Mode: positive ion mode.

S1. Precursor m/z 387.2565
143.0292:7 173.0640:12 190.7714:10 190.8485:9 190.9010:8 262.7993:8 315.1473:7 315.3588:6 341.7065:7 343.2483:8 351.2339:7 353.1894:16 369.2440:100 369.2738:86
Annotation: No confident match or formula. tR 9.5 min.

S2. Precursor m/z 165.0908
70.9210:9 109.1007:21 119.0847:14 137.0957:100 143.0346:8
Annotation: Ion formula C10H13O2+; adduct and structure open. tR 9.9 min.
Ranked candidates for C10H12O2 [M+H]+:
  Duroquinone, CC1=C(C)C(=O)C(C)=C(C)C1=O 0.07
  Thymoquinone, CC1=CC(=O)C(C(C)C)=CC1=O 0.04
  something else 0.89
Assigned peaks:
  m/z 109.1007 C8H13+ (loss of C2O2)
  m/z 119.0847 C9H11+ (loss of CH2O2)
  m/z 137.0957 C9H13O+ (loss of CO)

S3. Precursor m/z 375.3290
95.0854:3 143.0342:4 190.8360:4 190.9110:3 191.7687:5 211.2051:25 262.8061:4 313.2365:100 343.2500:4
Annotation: Unknown. tR 10.1 min.

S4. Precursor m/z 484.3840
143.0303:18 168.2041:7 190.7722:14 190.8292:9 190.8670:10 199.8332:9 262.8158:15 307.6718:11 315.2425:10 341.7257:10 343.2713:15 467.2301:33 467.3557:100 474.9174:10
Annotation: Not annotated. tR 10.7 min.

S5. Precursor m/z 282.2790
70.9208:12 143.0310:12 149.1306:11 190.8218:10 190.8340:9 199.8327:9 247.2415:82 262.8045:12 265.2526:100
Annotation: Ion formula C18H36NO+; adduct and structure open. tR 10.8 min.
Assigned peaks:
  m/z 247.2415 C18H31+ (loss of H2O + NH3)
  m/z 265.2526 C18H33O+ (loss of NH3)

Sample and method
Species: Homo sapiens
Instrument: LTQ Orbitrap
Treatment: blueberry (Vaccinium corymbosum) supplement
Time: 24 h
Material: urine
Method: positive ionization, DDA, LTQ Orbitrap
Data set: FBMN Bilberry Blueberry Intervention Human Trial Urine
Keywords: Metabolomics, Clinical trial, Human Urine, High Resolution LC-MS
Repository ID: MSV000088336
